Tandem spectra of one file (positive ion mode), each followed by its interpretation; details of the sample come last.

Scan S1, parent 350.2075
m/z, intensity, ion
120.0807, 100, C8H10N+
180.1018, 92, C10H14NO2+
143.1179, 71, C7H15N2O+
86.0965, 36, C5H12N+
75.0555, 12, C2H7N2O+
202.0861, 12, C12H12NO2+
84.0809, 11, C5H10N+
171.1126, 9, C8H15N2O2+
70.0654, 9, C4H8N+
129.1021, 8, C6H13N2O+
219.1127, 7, C12H15N2O2+
104.0528, 7, 
188.0707, 6, C11H10NO2+
194.1175, 5, C11H16NO2+
163.0755, 5, C10H11O2+
72.0810, 5, C4H10N+
ID: C18H28N3O4+; most likely C18H27N3O4 as [M+H]+. No structure assigned. Estimated probability 0.95. Observed at 2.4 min.

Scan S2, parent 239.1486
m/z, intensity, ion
89.0597, 100, C4H9O2+
133.0858, 40, C6H13O3+
73.0286, 13, C3H5O2+
195.1229, 11, C8H19O5+ (loss of C2H4O)
239.1479, 7, C10H23O6+ precursor
70.0655, 7, 
84.0811, 5, 
177.1125, 4, C8H17O4+ (loss of C2H6O2)
87.0443, 4, C4H7O2+
107.0704, 4, C4H11O3+
ID: Composition C10H23O6+; not identified further. Class: Organooxygen compounds. Estimated probability 1.00. Observed at 2.5 min.

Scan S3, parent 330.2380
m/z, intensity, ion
86.0964, 100, C5H12N+
160.1332, 80, C8H18NO2+
143.1178, 77, C7H15N2O+
75.0554, 13, C2H7N2O+
171.1127, 11, C8H15N2O2+
ID: C16H32N3O4+; most likely C16H31N3O4 as [M+H]+. No structure assigned. Estimated probability 0.99. Observed at 2.5 min.

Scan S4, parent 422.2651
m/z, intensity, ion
136.0756, 100, C8H10NO+
86.0965, 83, C5H12N+
249.1594, 72, C14H21N2O2+
146.1176, 24, C7H16NO2+
277.1544, 17, C15H21N2O3+
70.0654, 16, C4H8N+
84.0807, 16, C5H10N+
110.0713, 12, C5H8N3+
129.1020, 7, C6H13N2O+
72.0811, 6, C4H10N+
120.0809, 6, C8H10N+
250.1621, 6, 
56.0500, 5, C3H6N+
104.0529, 4, 
60.0449, 4, C2H6NO+
259.2016, 4, C13H27N2O3+
184.0734, 4, 
ID: C22H36N3O5+; most likely C22H35N3O5 as [M+H]+. No structure assigned. Estimated probability 0.97. Observed at 2.6 min.

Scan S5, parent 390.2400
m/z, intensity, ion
217.1370, 100, C10H21N2OS+
86.0965, 48, C5H12N+
172.1154, 43, C9H18NS+
104.0528, 31, C4H10NS+
146.1175, 29, C7H16NO2+
245.1315, 25, C11H21N2O2S+
169.1335, 25, C9H17N2O+
149.0234, 21, C8H5O3+
70.0654, 11, C4H8N+
84.0808, 9, C5H10N+
56.0499, 8, C3H6N+
110.0714, 7, C5H8N3+
71.0858, 6, C5H11+
218.1400, 5, 
259.2015, 5, C13H27N2O3+
72.0811, 4, C4H10N+
ID: C18H36N3O4S+; most likely C18H35N3O4S as [M+H]+. No structure assigned. Estimated probability 0.97. Observed at 2.6 min.

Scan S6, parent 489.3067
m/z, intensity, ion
70.0654, 100, C4H8N+
277.1541, 51, C15H21N2O3+
243.1701, 42, C12H23N2O3+
86.0965, 24, C5H12N+
184.0733, 11, 
180.1019, 11, C10H14NO2+
244.1736, 11, 
120.0809, 8, C8H10N+
72.0809, 8, C4H10N+
202.0862, 7, C12H12NO2+
185.1651, 6, C10H21N2O+
219.1129, 5, C12H15N2O2+
71.0686, 5, 
59.0608, 5, C2H7N2+
84.0807, 5, C5H10N+
118.0864, 4, C5H12NO2+
ID: C26H41N4O5+; most likely C26H40N4O5 as [M+H]+. No structure assigned. Estimated probability 0.90. Observed at 2.6 min.
Structure candidates for C26H40N4O5 [M+H]+, most likely first: 0.10 COC(=O)C(Cc1ccccc1)NC(=O)C1CCCN1C(=O)C(NC(=O)C(N)CC(C)C)C(C)C (in silico); 0.90 not listed

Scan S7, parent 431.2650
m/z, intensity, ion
202.0861, 100, C12H12NO2+
219.1129, 53, C12H15N2O2+
86.0965, 45, C5H12N+
185.1648, 29, C10H21N2O+
160.0757, 19, C10H10NO+
72.0810, 16, C4H10N+
159.0917, 9, C10H11N2+
213.1598, 8, C11H21N2O2+
203.0894, 4, 
ID: C23H35N4O4+; most likely C23H34N4O4 as [M+H]+. No structure assigned. Class: Carboxylic acids and derivatives. Estimated probability 0.98. Observed at 2.7 min.
Structure candidates for C23H34N4O4 [M+H]+, most likely first: 0.23 COC(=O)C(Cc1c[nH]c2ccccc12)NC(=O)C(CC(C)C)NC(=O)C(N)C(C)C; 0.09 COC(=O)C(Cc1c[nH]c2ccccc12)NC(=O)C(NC(=O)C(N)CC(C)C)C(C)C (in silico); 0.68 not listed

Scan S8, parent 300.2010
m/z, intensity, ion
89.0597, 100, C4H9O2+ (*CCOCCO)
133.0859, 56, C6H13O3+ (*CCOCCOCCO)
283.1743, 38, C12H27O7+ (loss of NH3)
177.1128, 13, 
184.0740, 13, 
84.0808, 12, 
240.1034, 7, 
129.1029, 6, 
86.0963, 5, 
ID: Best structure, with high confidence: Hexaethylene glycol, OCCOCCOCCOCCOCCOCCO (C12H26O7, [M+NH4]+). Class: Organooxygen compounds. Estimated probability 0.91. Observed at 2.9 min.
Structure candidates for C12H26O7 [M+NH4]+, most likely first: 0.91 Hexaethylene glycol, OCCOCCOCCOCCOCCOCCO; 0.09 not listed

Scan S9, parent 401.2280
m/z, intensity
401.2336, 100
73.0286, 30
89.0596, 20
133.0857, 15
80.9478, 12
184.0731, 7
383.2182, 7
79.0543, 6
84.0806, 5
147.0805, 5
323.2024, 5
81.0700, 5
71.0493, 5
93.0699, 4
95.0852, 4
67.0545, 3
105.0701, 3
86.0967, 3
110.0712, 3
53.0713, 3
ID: No annotation. Observed at 3.5 min.

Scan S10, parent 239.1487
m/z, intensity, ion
89.0597, 100, C4H9O2+
133.0859, 38, C6H13O3+
73.0286, 17, C3H5O2+
195.1229, 11, C8H19O5+ (loss of C2H4O)
239.1483, 7, C10H23O6+ precursor
ID: Composition C10H23O6+; not identified further. Class: Organooxygen compounds. Possibly formed in the source. Estimated probability 1.00. Observed at 3.6 min.

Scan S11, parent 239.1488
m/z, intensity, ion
89.0597, 100, C4H9O2+
133.0859, 35, C6H13O3+
73.0286, 17, C3H5O2+
195.1226, 11, C8H19O5+ (loss of C2H4O)
87.0440, 6, C4H7O2+
239.1487, 5, C10H23O6+ precursor
ID: Composition C10H23O6+; not identified further. Class: Organooxygen compounds. Estimated probability 1.00. Observed at 4.0 min.

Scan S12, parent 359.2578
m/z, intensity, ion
67.0546, 100, C5H7+
93.0698, 95, C7H9+
91.0542, 93, C7H7+
79.0544, 83, C6H7+
81.0700, 77, C6H9+
95.0855, 70, C7H11+
105.0698, 59, C8H9+
131.0855, 59, C10H11+
119.0855, 57, C9H11+
359.2581, 50, C23H35O3+ precursor
117.0697, 44, C9H9+
107.0854, 43, C8H11+
129.0546, 39, C6H9O3+
133.1011, 35, C10H13+
145.1011, 32, C11H13+
57.0339, 31, C3H5O+
121.1011, 29, C9H13+
69.0701, 23, C5H9+
159.1167, 22, C12H15+
55.0547, 21, C4H7+
109.1011, 20, C8H13+
129.0696, 18, C10H9+
ID: Composition C23H35O3+; not identified further. Estimated probability 1.00. Observed at 4.0 min.

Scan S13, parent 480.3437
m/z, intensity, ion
104.1069, 100, C5H14NO+
184.0732, 14, C5H15NO4P+
480.3444, 13, C24H51NO6P+ precursor
86.0964, 11, C5H12N+
124.9997, 6, C2H6O4P+
ID: Composition C24H51NO6P+; not identified further. Class: Glycerophospholipids. Estimated probability 1.00. Observed at 4.1 min.

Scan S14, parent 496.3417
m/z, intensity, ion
184.0732, 100, C5H15NO4P+
104.1069, 93, C5H14NO+
185.0768, 19, 
86.0964, 18, C5H12N+
105.1102, 15, 
496.3368, 10, C24H51NO7P+ precursor
124.9998, 8, C2H6O4P+
60.0811, 6, C3H10N+
478.3266, 5, 
186.0778, 4, 
ID: Level 3: LPC 16:0 | C24H50NO7P | [M+H]+. Branching and the place of the chain on the backbone are not determined. Observed at 4.1 min.

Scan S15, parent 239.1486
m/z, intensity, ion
89.0597, 100, C4H9O2+
133.0859, 43, C6H13O3+
73.0286, 17, C3H5O2+
195.1232, 12, C8H19O5+ (loss of C2H4O)
239.1489, 7, C10H23O6+ precursor
177.1124, 5, C8H17O4+ (loss of C2H6O2)
87.0443, 5, C4H7O2+
ID: Composition C10H23O6+; not identified further. Class: Organooxygen compounds. Possibly formed in the source. Estimated probability 1.00. Observed at 4.2 min.

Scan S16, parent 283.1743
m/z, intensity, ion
89.0597, 100, C4H9O2+ (*CCOCCO)
133.0859, 45, C6H13O3+ (*CCOCCOCCO)
239.1491, 19, C10H23O6+ (loss of C2H4O)
73.0287, 18, 
177.1123, 8, C8H17O4+ (*CCOCCOCCOCCO)
87.0442, 7, C4H7O2+
283.1738, 6, C12H27O7+ precursor
104.1072, 5, 
265.1957, 5, 
ID: [M+H]+ of Hexaethylene glycol (C12H26O7); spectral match. OCCOCCOCCOCCOCCOCCO A positional isomer or stereoisomer could give the same spectrum. Belongs to Organic oxygen compounds / Organooxygen compounds. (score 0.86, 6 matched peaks). Observed at 4.2 min.

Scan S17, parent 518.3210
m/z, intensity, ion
104.1069, 100, C5H14NO+
459.2477, 38, C21H41NaO7P+ (loss of C3H9N)
146.9818, 19, C2H5NaO4P+
86.0965, 15, C5H12N+
518.3219, 13, C24H50NNaO7P+ precursor
313.2729, 10, C19H37O3+
ID: C24H50NO7P, seen as [M+Na]+: LPC 16:0. Belongs to lysophosphatidylcholine. Observed at 4.4 min.

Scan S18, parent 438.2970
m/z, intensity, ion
266.2838, 100, C18H36N+
284.2944, 44, C18H38NO+
438.2978, 25, C21H45NO6P+ precursor
420.2876, 16, C21H43NO5P+ (loss of H2O)
84.0807, 13, C5H10N+
267.2858, 10, 
155.0102, 9, C3H8O5P+
397.2102, 8, 
364.2620, 7, C18H39NO4P+ (loss of C3H6O2)
ID: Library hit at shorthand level: LPE O-16:1 | C21H44NO6P | [M+H]+. Class: ether lysophosphatidylethanolamine. Observed at 4.4 min.

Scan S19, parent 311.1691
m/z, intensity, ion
89.0597, 100, C4H9O2+
73.0286, 82, C3H5O2+
133.0858, 49, C6H13O3+
239.1490, 13, C10H23O6+ (loss of C3H4O2)
177.1118, 10, C8H17O4+
283.1759, 5, C12H27O7+ (loss of CO)
156.0759, 5, 
ID: C13H27O8+; most likely C13H26O8 as [M+H]+. No structure assigned. Class: Carboxylic acids and derivatives. Estimated probability 0.97. Observed at 4.5 min.
Structure candidates for C13H26O8 [M+H]+, most likely first: 0.58 O=COCCOCCOCCOCCOCCOCCO; 0.03 O=C(O)CCOCCOCCOCCOCCOCCO; 0.39 not listed

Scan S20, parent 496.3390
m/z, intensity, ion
184.0733, 100, C5H15NO4P+
104.1069, 86, C5H14NO+
86.0965, 18, C5H12N+
496.3388, 16, C24H51NO7P+ precursor
124.9998, 8, C2H6O4P+
478.3290, 6, C24H49NO6P+ (loss of H2O)
60.0812, 6, C3H10N+
ID: Lipid: LPC 16:0 (C24H50NO7P, [M+H]+). The spectrum gives chain length, not branching or attachment site. Observed at 4.5 min.

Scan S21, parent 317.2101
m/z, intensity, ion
87.0441, 100, C4H7O2+
97.0647, 88, C6H9O+
187.1483, 53, C14H19+
91.0541, 46, C7H7+
131.0855, 44, C10H11+
125.0597, 43, C7H9O2+
105.0696, 42, C8H9+
317.2096, 41, C20H29O3+ precursor
95.0854, 38, C7H11+
115.0389, 37, C5H7O3+
117.0699, 37, C9H9+
93.0698, 35, C7H9+
119.0856, 34, C9H11+
145.1012, 31, C11H13+
299.2002, 30, C20H27O2+ (loss of H2O)
81.0699, 29, C6H9+
129.0698, 29, C10H9+
123.0805, 28, C8H11O+
149.0961, 27, C10H13O+
107.0857, 24, C8H11+
79.0544, 23, C6H7+
67.0547, 22, C5H7+
ID: Composition C20H29O3+; not identified further. Estimated probability 1.00. Observed at 4.5 min.

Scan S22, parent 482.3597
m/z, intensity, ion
104.1069, 100, C5H14NO+
482.3601, 16, C24H53NO6P+ precursor
184.0732, 13, C5H15NO4P+
86.0964, 10, C5H12N+
124.9997, 6, C2H6O4P+
ID: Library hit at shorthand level: LPC O-16:0 | C24H52NO6P | [M+H]+. Class: ether lysophosphatidylcholine. Observed at 4.5 min.

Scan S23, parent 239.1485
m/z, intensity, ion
89.0597, 100, C4H9O2+
133.0858, 38, C6H13O3+
73.0286, 20, C3H5O2+
195.1227, 13, C8H19O5+ (loss of C2H4O)
239.1491, 5, C10H23O6+ precursor
87.0442, 5, C4H7O2+
107.0704, 5, C4H11O3+
177.1128, 4, C8H17O4+ (loss of C2H6O2)
ID: Composition C10H23O6+; not identified further. Class: Organooxygen compounds. Possibly formed in the source. Estimated probability 1.00. Observed at 4.6 min.

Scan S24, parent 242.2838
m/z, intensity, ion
242.2839, 100, C16H36N+ precursor
57.0704, 39, C4H9+
71.0858, 27, C5H11+
85.1012, 17, C6H13+
80.9481, 2, 
ID: Composition C16H36N+; not identified further. Class: Organonitrogen compounds. Estimated probability 1.00. Observed at 4.6 min.

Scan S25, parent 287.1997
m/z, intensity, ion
287.2002, 100, C19H27O2+ precursor
131.0856, 35, C10H11+
117.0697, 35, C9H9+
93.0703, 29, C7H9+
91.0545, 28, C7H7+
145.1016, 27, C11H13+
119.0860, 25, C9H11+
251.1798, 25, C19H23+ (loss of 2 H2O)
269.1897, 23, C19H25O+ (loss of H2O)
159.1174, 20, C12H15+
227.1805, 20, 
79.0547, 18, C6H7+
133.1016, 18, C10H13+
121.1011, 18, C9H13+
105.0703, 17, C8H9+
107.0858, 17, C8H11+
135.1173, 10, C10H15+
95.0855, 10, C7H11+
173.1328, 9, C13H17+
129.0703, 9, C10H9+
109.1014, 8, C8H13+
181.1015, 7, 
ID: Composition C19H27O2+; not identified further. Estimated probability 1.00. Observed at 4.6 min.

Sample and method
Source given for the study: environmental samples
Acquired on: Q Exactive
Preparation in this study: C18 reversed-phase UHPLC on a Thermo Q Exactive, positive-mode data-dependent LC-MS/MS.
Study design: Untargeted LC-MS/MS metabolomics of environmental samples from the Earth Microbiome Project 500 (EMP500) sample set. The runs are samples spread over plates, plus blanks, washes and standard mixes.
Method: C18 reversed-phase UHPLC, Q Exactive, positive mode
Dataset: EMP 500 Metabolomics
Accession: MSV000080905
